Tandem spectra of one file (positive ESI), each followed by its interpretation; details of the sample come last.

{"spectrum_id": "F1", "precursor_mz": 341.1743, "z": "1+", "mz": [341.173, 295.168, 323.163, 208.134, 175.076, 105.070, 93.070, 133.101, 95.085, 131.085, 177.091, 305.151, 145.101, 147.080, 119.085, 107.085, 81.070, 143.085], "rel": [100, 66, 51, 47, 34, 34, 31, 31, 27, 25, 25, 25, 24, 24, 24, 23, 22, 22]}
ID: Composition C21H25O4+; not identified further. Eluted at 5.0 min.
Peak assignments: 341.173 C21H25O4+ (precursor); 295.168 C20H23O2+ (loss of CH2O2); 177.091 C11H13O2+; 175.076 C11H11O2+; 147.080 C10H11O+; 145.101 C11H13+; 143.085 C11H11+; 131.085 C10H11+; 119.085 C9H11+; 107.085 C8H11+; 105.070 C8H9+; 95.085 C7H11+; 93.070 C7H9+; 81.070 C6H9+

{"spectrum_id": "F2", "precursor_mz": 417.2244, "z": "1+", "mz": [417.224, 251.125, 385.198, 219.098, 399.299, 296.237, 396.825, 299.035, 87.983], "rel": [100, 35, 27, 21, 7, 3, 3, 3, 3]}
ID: Composition C22H34NaO6+; not identified further. Eluted at 5.0 min.
Peak assignments: 417.224 C22H34NaO6+ (precursor); 385.198 C21H30NaO5+ (loss of CH4O); 251.125 C12H20NaO4+; 219.098 C11H16NaO3+

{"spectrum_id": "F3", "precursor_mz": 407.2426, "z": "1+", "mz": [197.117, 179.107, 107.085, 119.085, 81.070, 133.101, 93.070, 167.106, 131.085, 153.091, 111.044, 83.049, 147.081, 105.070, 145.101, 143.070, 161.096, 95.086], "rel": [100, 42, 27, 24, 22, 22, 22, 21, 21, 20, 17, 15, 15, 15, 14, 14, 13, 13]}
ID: Ion C23H35O6+, likely [M+H]+ of C23H34O6; structure open. Eluted at 5.0 min.
Peak assignments: 197.117 C11H17O3+; 179.107 C11H15O2+; 167.106 C10H15O2+; 161.096 C11H13O+; 153.091 C9H13O2+; 147.081 C10H11O+; 145.101 C11H13+; 143.070 C7H11O3+; 131.085 C10H11+; 119.085 C9H11+; 111.044 C6H7O2+; 107.085 C8H11+; 105.070 C8H9+; 95.086 C7H11+; 93.070 C7H9+; 83.049 C5H7O+; 81.070 C6H9+

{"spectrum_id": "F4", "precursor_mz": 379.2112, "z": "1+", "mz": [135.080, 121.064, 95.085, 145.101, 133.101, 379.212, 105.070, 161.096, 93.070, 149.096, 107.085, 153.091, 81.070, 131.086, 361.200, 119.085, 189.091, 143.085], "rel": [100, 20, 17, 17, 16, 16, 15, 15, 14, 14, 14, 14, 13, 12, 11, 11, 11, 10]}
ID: Composition C21H31O6+; not identified further. Eluted at 5.0 min.
Peak assignments: 379.212 C21H31O6+ (precursor); 361.200 C21H29O5+ (loss of H2O); 189.091 C12H13O2+; 161.096 C11H13O+; 153.091 C9H13O2+; 149.096 C10H13O+; 145.101 C11H13+; 143.085 C11H11+; 135.080 C9H11O+; 131.086 C10H11+; 121.064 C8H9O+; 119.085 C9H11+; 107.085 C8H11+; 105.070 C8H9+; 95.085 C7H11+; 93.070 C7H9+; 81.070 C6H9+

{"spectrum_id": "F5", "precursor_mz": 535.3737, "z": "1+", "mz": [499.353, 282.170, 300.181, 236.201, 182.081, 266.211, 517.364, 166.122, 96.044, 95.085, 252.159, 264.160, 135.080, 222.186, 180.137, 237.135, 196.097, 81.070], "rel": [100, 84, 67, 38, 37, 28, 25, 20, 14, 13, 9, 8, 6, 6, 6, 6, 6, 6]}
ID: Ion C30H51N2O6+, likely [M+H]+ of C30H50N2O6; structure open. Eluted at 5.1 min.
Peak assignments: 517.364 C30H49N2O5+ (loss of H2O); 499.353 C30H47N2O4+ (loss of 2 H2O); 300.181 C15H26NO5+; 282.170 C15H24NO4+; 266.211 C16H28NO2+; 264.160 C15H22NO3+; 252.159 C14H22NO3+; 236.201 C15H26NO+; 222.186 C14H24NO+; 196.097 C10H14NO3+; 182.081 C9H12NO3+; 180.137 C11H18NO+; 166.122 C10H16NO+; 135.080 C9H11O+; 96.044 C5H6NO+; 95.085 C7H11+; 81.070 C6H9+

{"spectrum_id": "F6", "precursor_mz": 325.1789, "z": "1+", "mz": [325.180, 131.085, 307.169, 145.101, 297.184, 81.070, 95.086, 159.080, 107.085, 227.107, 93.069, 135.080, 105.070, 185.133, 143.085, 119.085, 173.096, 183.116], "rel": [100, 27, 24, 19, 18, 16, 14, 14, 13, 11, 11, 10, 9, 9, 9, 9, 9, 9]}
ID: Composition C21H25O3+; not identified further. Eluted at 5.1 min.
Peak assignments: 325.180 C21H25O3+ (precursor); 307.169 C21H23O2+ (loss of H2O); 297.184 C20H25O2+ (loss of CO); 227.107 C15H15O2+ (loss of C6H10O); 185.133 C14H17+; 183.116 C14H15+; 173.096 C12H13O+; 159.080 C11H11O+; 145.101 C11H13+; 143.085 C11H11+; 135.080 C9H11O+; 131.085 C10H11+; 119.085 C9H11+; 107.085 C8H11+; 105.070 C8H9+; 95.086 C7H11+; 93.069 C7H9+; 81.070 C6H9+

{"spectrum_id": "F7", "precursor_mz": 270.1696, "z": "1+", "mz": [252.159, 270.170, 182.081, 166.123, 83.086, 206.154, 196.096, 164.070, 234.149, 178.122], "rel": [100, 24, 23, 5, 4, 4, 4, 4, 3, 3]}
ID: Ion C14H24NO4+, likely [M+H]+ of C14H23NO4; structure open. Eluted at 5.2 min.
Peak assignments: 270.170 C14H24NO4+ (precursor); 252.159 C14H22NO3+ (loss of H2O); 182.081 C9H12NO3+ (loss of C5H12O); 166.123 C10H16NO+

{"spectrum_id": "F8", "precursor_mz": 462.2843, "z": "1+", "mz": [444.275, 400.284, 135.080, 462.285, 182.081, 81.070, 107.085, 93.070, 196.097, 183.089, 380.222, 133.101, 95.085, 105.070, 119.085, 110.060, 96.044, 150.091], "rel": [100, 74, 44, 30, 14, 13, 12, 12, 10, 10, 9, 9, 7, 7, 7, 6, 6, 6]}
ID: Ion C26H40NO6+, likely [M+H]+ of C26H39NO6; structure open. Eluted at 5.2 min.
Peak assignments: 462.285 C26H40NO6+ (precursor); 444.275 C26H38NO5+ (loss of H2O); 400.284 C25H38NO3+ (loss of CH2O3); 380.222 C24H30NO3+ (loss of C2H10O3); 196.097 C10H14NO3+; 183.089 C9H13NO3+•; 182.081 C9H12NO3+; 150.091 C9H12NO+; 135.080 C9H11O+; 119.085 C9H11+; 110.060 C6H8NO+; 107.085 C8H11+; 105.070 C8H9+; 96.044 C5H6NO+; 95.085 C7H11+; 93.070 C7H9+; 81.070 C6H9+

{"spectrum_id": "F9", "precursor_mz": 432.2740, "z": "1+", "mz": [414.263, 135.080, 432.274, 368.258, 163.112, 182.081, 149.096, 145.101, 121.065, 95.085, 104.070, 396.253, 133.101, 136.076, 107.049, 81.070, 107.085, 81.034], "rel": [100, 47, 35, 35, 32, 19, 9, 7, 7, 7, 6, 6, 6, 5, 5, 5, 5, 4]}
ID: Ion C25H38NO5+, likely [M+H]+ of C25H37NO5; structure open. Eluted at 5.2 min.
Peak assignments: 432.274 C25H38NO5+ (precursor); 414.263 C25H36NO4+ (loss of H2O); 396.253 C25H34NO3+ (loss of 2 H2O); 368.258 C24H34NO2+ (loss of CH2O2 + H2O); 182.081 C9H12NO3+; 163.112 C11H15O+; 149.096 C10H13O+; 145.101 C11H13+; 136.076 C8H10NO+; 135.080 C9H11O+; 121.065 C8H9O+; 107.085 C8H11+; 107.049 C7H7O+; 104.070 C4H10NO2+; 95.085 C7H11+; 81.070 C6H9+; 81.034 C5H5O+

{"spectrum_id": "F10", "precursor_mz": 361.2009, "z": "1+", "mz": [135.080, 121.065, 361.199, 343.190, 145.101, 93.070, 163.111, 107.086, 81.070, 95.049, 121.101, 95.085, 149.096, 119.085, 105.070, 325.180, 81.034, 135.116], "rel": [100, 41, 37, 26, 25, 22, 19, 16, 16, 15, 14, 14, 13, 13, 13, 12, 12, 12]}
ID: Ion C21H29O5+, likely [M+H]+ of C21H28O5; structure open. Eluted at 5.2 min.
Peak assignments: 361.199 C21H29O5+ (precursor); 343.190 C21H27O4+ (loss of H2O); 325.180 C21H25O3+ (loss of 2 H2O); 163.111 C11H15O+; 149.096 C10H13O+; 145.101 C11H13+; 135.080 C9H11O+; 121.065 C8H9O+; 119.085 C9H11+; 107.086 C8H11+; 105.070 C8H9+; 95.085 C7H11+; 95.049 C6H7O+; 93.070 C7H9+; 81.070 C6H9+; 81.034 C5H5O+

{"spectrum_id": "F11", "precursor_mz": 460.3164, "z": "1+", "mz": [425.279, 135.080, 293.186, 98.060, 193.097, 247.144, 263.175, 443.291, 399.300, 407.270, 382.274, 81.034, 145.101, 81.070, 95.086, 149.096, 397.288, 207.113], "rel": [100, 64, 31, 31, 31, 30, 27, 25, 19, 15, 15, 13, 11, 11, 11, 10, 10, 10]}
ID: Best ion formula, uncertain: C26H42N3O4+. Eluted at 5.3 min.
Peak assignments: 443.291 C26H39N2O4+ (loss of NH3); 425.279 C26H37N2O3+ (loss of H2O + NH3); 407.270 C26H35N2O2+ (loss of 2 H2O + NH3); 399.300 C25H39N2O2+ (loss of CH3NO2); 382.274 C25H36NO2+ (loss of CH6N2O2); 293.186 C16H25N2O3+; 263.175 C15H23N2O2+; 247.144 C14H19N2O2+; 207.113 C11H15N2O2+; 193.097 C10H13N2O2+; 149.096 C10H13O+; 145.101 C11H13+; 135.080 C9H11O+; 98.060 C5H8NO+; 95.086 C7H11+; 81.070 C6H9+; 81.034 C5H5O+

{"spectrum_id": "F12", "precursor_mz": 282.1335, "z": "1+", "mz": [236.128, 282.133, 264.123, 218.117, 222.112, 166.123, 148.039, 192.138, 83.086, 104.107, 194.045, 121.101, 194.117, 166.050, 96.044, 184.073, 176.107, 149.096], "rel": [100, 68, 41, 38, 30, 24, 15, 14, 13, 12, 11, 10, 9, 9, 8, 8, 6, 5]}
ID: Composition C14H20NO5+; not identified further. Eluted at 5.3 min.
Peak assignments: 282.133 C14H20NO5+ (precursor); 264.123 C14H18NO4+ (loss of H2O); 236.128 C13H18NO3+ (loss of CH2O2); 222.112 C12H16NO3+ (loss of C2H4O2); 218.117 C13H16NO2+ (loss of CH2O2 + H2O); 194.117 C11H16NO2+ (loss of C3H4O3); 194.045 C9H8NO4+ (loss of C5H12O); 192.138 C12H18NO+ (loss of C2H2O4); 176.107 C11H14NO+; 166.123 C10H16NO+; 166.050 C8H8NO3+; 149.096 C10H13O+; 148.039 C8H6NO2+; 104.107 C5H14NO+; 96.044 C5H6NO+; 83.086 C6H11+

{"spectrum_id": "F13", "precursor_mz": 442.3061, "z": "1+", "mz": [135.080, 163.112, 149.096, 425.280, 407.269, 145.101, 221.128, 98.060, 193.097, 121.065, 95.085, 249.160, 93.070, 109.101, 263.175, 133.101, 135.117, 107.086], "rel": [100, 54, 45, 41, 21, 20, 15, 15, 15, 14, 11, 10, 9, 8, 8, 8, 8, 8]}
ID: Ion C26H40N3O3+, likely [M+H]+ of C26H39N3O3; structure open. Eluted at 5.3 min.
Peak assignments: 425.280 C26H37N2O3+ (loss of NH3); 407.269 C26H35N2O2+ (loss of H2O + NH3); 263.175 C15H23N2O2+; 249.160 C14H21N2O2+; 221.128 C12H17N2O2+; 193.097 C10H13N2O2+; 163.112 C11H15O+; 149.096 C10H13O+; 145.101 C11H13+; 135.080 C9H11O+; 121.065 C8H9O+; 109.101 C8H13+; 107.086 C8H11+; 98.060 C5H8NO+; 95.085 C7H11+; 93.070 C7H9+

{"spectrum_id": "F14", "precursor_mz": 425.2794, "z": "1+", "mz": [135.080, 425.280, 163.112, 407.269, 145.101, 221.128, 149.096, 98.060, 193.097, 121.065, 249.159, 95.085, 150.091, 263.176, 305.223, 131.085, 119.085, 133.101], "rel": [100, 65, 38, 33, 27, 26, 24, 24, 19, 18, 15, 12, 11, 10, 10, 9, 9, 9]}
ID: Composition C26H37N2O3+; not identified further. Eluted at 5.3 min.
Peak assignments: 425.280 C26H37N2O3+ (precursor); 407.269 C26H35N2O2+ (loss of H2O); 305.223 C18H29N2O2+; 263.176 C15H23N2O2+; 249.159 C14H21N2O2+; 221.128 C12H17N2O2+; 193.097 C10H13N2O2+; 163.112 C11H15O+; 150.091 C9H12NO+; 149.096 C10H13O+; 145.101 C11H13+; 135.080 C9H11O+; 131.085 C10H11+; 121.065 C8H9O+; 119.085 C9H11+; 98.060 C5H8NO+; 95.085 C7H11+

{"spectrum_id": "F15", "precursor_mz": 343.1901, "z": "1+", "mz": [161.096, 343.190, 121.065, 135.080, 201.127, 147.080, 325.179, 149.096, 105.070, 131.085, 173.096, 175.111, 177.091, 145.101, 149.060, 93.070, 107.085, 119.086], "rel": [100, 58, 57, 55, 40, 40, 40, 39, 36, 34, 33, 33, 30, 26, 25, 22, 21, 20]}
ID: Composition C21H27O4+; not identified further. Eluted at 5.4 min.
Peak assignments: 343.190 C21H27O4+ (precursor); 325.179 C21H25O3+ (loss of H2O); 201.127 C14H17O+; 177.091 C11H13O2+; 175.111 C12H15O+; 173.096 C12H13O+; 161.096 C11H13O+; 149.096 C10H13O+; 149.060 C9H9O2+; 147.080 C10H11O+; 145.101 C11H13+; 135.080 C9H11O+; 131.085 C10H11+; 121.065 C8H9O+; 119.086 C9H11+; 107.085 C8H11+; 105.070 C8H9+; 93.070 C7H9+

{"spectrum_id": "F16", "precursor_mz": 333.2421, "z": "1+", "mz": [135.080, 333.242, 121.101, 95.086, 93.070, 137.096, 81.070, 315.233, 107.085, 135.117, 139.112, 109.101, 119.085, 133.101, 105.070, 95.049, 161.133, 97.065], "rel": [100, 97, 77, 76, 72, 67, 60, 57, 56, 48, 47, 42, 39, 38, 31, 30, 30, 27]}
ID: Level 3: related to the [M+H]+ ion of 5-(1,2,4a,5-tetramethyl-7-oxo-3,4,8,8a-tetrahydro-2H-naphthalen-1-yl)-3-methylpentanoic acid, CC1=CC(=O)CC2C1(C)CCC(C)C2(C)CCC(C)CC(=O)O, with +C (+12.0000 Da). Likely C21H32O3, observed as [M+H]+. Treat the relationship as a lead only. Eluted at 5.4 min.
Peak assignments: 333.242 C21H33O3+ (precursor); 161.133 C12H17+; 137.096 C9H13O+; 135.080 C9H11O+; 119.085 C9H11+; 109.101 C8H13+; 107.085 C8H11+; 105.070 C8H9+; 97.065 C6H9O+; 95.086 C7H11+; 95.049 C6H7O+; 93.070 C7H9+; 81.070 C6H9+

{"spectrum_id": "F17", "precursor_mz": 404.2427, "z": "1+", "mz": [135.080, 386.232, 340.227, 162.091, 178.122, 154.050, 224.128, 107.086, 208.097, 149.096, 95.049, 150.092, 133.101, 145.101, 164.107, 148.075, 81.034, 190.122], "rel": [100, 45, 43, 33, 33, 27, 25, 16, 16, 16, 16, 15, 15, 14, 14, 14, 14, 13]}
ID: Ion C23H34NO5+, likely [M+H]+ of C23H33NO5; structure open. Likely class: Prenol lipids. Eluted at 5.4 min.
Peak assignments: 386.232 C23H32NO4+ (loss of H2O); 340.227 C22H30NO2+ (loss of CH2O2 + H2O); 224.128 C12H18NO3+; 208.097 C11H14NO3+; 190.122 C12H16NO+; 178.122 C11H16NO+; 164.107 C10H14NO+; 162.091 C10H12NO+; 154.050 C7H8NO3+; 150.092 C9H12NO+; 149.096 C10H13O+; 148.075 C9H10NO+; 145.101 C11H13+; 135.080 C9H11O+; 107.086 C8H11+; 95.049 C6H7O+; 81.034 C5H5O+

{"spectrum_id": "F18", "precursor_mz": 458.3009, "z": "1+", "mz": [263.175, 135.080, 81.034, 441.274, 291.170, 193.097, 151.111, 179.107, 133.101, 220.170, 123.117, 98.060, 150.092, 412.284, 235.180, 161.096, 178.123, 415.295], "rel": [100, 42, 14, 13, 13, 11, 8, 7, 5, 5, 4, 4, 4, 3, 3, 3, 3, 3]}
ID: Composition C26H40N3O4+; not identified further. Eluted at 5.4 min.
Peak assignments: 441.274 C26H37N2O4+ (loss of NH3); 291.170 C16H23N2O3+; 263.175 C15H23N2O2+; 220.170 C14H22NO+; 193.097 C10H13N2O2+; 179.107 C11H15O2+; 151.111 C10H15O+; 135.080 C9H11O+; 81.034 C5H5O+

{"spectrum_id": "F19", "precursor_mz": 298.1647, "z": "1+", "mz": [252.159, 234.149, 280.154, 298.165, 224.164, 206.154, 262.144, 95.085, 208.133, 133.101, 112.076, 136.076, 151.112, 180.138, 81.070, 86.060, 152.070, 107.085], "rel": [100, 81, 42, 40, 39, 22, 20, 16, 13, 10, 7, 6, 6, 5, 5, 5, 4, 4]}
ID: Ion C15H24NO5+, likely [M+H]+ of C15H23NO5; structure open. Eluted at 5.4 min.
Peak assignments: 298.165 C15H24NO5+ (precursor); 280.154 C15H22NO4+ (loss of H2O); 262.144 C15H20NO3+ (loss of 2 H2O); 252.159 C14H22NO3+ (loss of CH2O2); 234.149 C14H20NO2+ (loss of CH2O2 + H2O); 224.164 C13H22NO2+ (loss of C2H2O3); 208.133 C12H18NO2+ (loss of C3H6O3); 206.154 C13H20NO+ (loss of C2H4O4); 180.138 C11H18NO+; 152.070 C8H10NO2+; 151.112 C10H15O+; 136.076 C8H10NO+; 112.076 C6H10NO+; 95.085 C7H11+; 86.060 C4H8NO+; 81.070 C6H9+

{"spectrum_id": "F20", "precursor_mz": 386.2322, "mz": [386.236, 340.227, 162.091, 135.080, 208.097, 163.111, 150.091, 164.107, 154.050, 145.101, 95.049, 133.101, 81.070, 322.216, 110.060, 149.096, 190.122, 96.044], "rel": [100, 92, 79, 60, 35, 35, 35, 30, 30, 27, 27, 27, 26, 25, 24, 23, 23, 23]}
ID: Unknown. Eluted at 5.4 min.

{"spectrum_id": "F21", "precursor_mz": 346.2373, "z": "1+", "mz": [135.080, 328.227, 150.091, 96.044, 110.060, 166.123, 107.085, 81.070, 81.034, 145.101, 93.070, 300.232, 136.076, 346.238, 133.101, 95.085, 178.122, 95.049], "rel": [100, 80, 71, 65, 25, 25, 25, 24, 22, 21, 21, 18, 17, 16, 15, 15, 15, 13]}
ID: Ion C21H32NO3+, likely [M+H]+ of C21H31NO3; structure open. Eluted at 5.4 min.
Peak assignments: 346.238 C21H32NO3+ (precursor); 328.227 C21H30NO2+ (loss of H2O); 300.232 C20H30NO+ (loss of CH2O2); 178.122 C11H16NO+; 166.123 C10H16NO+; 150.091 C9H12NO+; 145.101 C11H13+; 136.076 C8H10NO+; 135.080 C9H11O+; 110.060 C6H8NO+; 107.085 C8H11+; 96.044 C5H6NO+; 95.085 C7H11+; 95.049 C6H7O+; 93.070 C7H9+; 81.070 C6H9+; 81.034 C5H5O+

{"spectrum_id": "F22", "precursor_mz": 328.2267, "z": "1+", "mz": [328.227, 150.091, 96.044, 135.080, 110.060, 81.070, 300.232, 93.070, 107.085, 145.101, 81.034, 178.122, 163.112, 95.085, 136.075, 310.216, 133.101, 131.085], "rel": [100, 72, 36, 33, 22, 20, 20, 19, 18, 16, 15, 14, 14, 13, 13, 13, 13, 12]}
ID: Composition C21H30NO2+; not identified further. Eluted at 5.4 min.
Peak assignments: 328.227 C21H30NO2+ (precursor); 310.216 C21H28NO+ (loss of H2O); 300.232 C20H30NO+ (loss of CO); 178.122 C11H16NO+; 163.112 C11H15O+; 150.091 C9H12NO+; 145.101 C11H13+; 136.075 C8H10NO+; 135.080 C9H11O+; 131.085 C10H11+; 110.060 C6H8NO+; 107.085 C8H11+; 96.044 C5H6NO+; 95.085 C7H11+; 93.070 C7H9+; 81.070 C6H9+; 81.034 C5H5O+

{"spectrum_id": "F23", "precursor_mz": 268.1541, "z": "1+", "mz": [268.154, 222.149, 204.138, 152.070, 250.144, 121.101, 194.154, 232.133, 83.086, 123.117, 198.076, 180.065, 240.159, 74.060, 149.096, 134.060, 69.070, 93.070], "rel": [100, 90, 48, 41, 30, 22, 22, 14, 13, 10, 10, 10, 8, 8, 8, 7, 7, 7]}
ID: Composition C14H22NO4+; not identified further. Eluted at 5.5 min.
Peak assignments: 268.154 C14H22NO4+ (precursor); 250.144 C14H20NO3+ (loss of H2O); 240.159 C13H22NO3+ (loss of CO); 232.133 C14H18NO2+ (loss of 2 H2O); 222.149 C13H20NO2+ (loss of CH2O2); 204.138 C13H18NO+ (loss of CH2O2 + H2O); 198.076 C9H12NO4+ (loss of C5H10); 194.154 C12H20NO+ (loss of C2H2O3); 180.065 C9H10NO3+ (loss of C5H12O); 152.070 C8H10NO2+; 149.096 C10H13O+; 134.060 C8H8NO+; 93.070 C7H9+; 83.086 C6H11+; 74.060 C3H8NO+; 69.070 C5H9+

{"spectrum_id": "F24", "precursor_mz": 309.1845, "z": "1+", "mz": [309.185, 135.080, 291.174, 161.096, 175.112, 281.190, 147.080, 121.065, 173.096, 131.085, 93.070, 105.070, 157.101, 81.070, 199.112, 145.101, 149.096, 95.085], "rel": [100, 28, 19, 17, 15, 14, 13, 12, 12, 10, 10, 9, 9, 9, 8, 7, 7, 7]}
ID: Composition C21H25O2+; not identified further. Eluted at 5.5 min.
Peak assignments: 309.185 C21H25O2+ (precursor); 291.174 C21H23O+ (loss of H2O); 281.190 C20H25O+ (loss of CO); 199.112 C14H15O+; 175.112 C12H15O+; 173.096 C12H13O+; 161.096 C11H13O+; 157.101 C12H13+; 149.096 C10H13O+; 147.080 C10H11O+; 145.101 C11H13+; 135.080 C9H11O+; 131.085 C10H11+; 121.065 C8H9O+; 105.070 C8H9+; 95.085 C7H11+; 93.070 C7H9+; 81.070 C6H9+

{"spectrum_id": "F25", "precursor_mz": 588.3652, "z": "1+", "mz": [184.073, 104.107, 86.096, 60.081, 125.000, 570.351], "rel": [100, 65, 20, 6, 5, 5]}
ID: [M+H]+ of PC 22:3, C30H54NO8P. Eluted at 5.5 min.
Peak assignments: 184.073 C5H15NO4P+; 125.000 C2H6O4P+; 104.107 C5H14NO+; 86.096 C5H12N+; 60.081 C3H10N+

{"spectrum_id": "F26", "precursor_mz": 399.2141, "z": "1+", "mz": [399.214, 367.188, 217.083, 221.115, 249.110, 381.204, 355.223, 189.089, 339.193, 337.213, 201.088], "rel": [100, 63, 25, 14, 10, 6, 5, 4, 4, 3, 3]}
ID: Ion C22H32NaO5+, likely [M+Na]+ of C22H32O5; structure open. Eluted at 5.5 min.
Peak assignments: 399.214 C22H32NaO5+ (precursor); 381.204 C22H30NaO4+ (loss of H2O); 367.188 C21H28NaO4+ (loss of CH4O); 355.223 C21H32NaO3+ (loss of CO2); 339.193 C20H28NaO3+ (loss of C2H4O2); 337.213 C21H30NaO2+ (loss of CH2O3); 249.110 C12H18NaO4+; 221.115 C11H18NaO3+; 217.083 C11H14NaO3+; 201.088 C11H14NaO2+; 189.089 C10H14NaO2+

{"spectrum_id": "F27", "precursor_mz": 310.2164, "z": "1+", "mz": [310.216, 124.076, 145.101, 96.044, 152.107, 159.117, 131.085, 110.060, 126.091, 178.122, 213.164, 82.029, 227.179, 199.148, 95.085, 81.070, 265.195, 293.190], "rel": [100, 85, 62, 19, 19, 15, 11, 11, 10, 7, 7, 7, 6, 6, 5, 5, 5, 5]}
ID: Composition C21H28NO+; not identified further. Eluted at 5.5 min.
Peak assignments: 310.216 C21H28NO+ (precursor); 293.190 C21H25O+ (loss of NH3); 265.195 C20H25+ (loss of CH3NO); 227.179 C17H23+ (loss of C4H5NO); 213.164 C16H21+ (loss of C5H7NO); 199.148 C15H19+; 178.122 C11H16NO+; 159.117 C12H15+; 152.107 C9H14NO+; 145.101 C11H13+; 131.085 C10H11+; 126.091 C7H12NO+; 124.076 C7H10NO+; 110.060 C6H8NO+; 96.044 C5H6NO+; 95.085 C7H11+; 82.029 C4H4NO+; 81.070 C6H9+

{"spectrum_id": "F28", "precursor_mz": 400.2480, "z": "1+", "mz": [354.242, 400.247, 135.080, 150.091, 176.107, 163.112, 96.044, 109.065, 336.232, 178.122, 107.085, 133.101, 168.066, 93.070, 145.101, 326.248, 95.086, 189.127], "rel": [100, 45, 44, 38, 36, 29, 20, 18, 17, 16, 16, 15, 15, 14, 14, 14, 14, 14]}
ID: Composition C24H34NO4+; not identified further. Likely class: Prenol lipids. Eluted at 5.6 min.
Peak assignments: 400.247 C24H34NO4+ (precursor); 354.242 C23H32NO2+ (loss of CH2O2); 336.232 C23H30NO+ (loss of CH2O2 + H2O); 326.248 C22H32NO+ (loss of C2H2O3); 189.127 C13H17O+; 178.122 C11H16NO+; 176.107 C11H14NO+; 168.066 C8H10NO3+; 163.112 C11H15O+; 150.091 C9H12NO+; 145.101 C11H13+; 135.080 C9H11O+; 109.065 C7H9O+; 107.085 C8H11+; 96.044 C5H6NO+; 95.086 C7H11+; 93.070 C7H9+

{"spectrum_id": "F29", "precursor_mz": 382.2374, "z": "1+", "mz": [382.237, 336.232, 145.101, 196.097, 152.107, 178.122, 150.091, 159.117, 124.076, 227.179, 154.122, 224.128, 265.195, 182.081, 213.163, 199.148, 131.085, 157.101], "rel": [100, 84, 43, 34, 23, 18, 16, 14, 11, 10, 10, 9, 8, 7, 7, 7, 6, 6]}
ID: Composition C24H32NO3+; not identified further. Eluted at 5.7 min.
Peak assignments: 382.237 C24H32NO3+ (precursor); 336.232 C23H30NO+ (loss of CH2O2); 265.195 C20H25+; 227.179 C17H23+; 224.128 C12H18NO3+; 213.163 C16H21+; 199.148 C15H19+; 196.097 C10H14NO3+; 182.081 C9H12NO3+; 178.122 C11H16NO+; 159.117 C12H15+; 157.101 C12H13+; 154.122 C9H16NO+; 152.107 C9H14NO+; 150.091 C9H12NO+; 145.101 C11H13+; 131.085 C10H11+; 124.076 C7H10NO+

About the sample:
Source given for the study: environmental samples
Instrument: Q Exactive
Method: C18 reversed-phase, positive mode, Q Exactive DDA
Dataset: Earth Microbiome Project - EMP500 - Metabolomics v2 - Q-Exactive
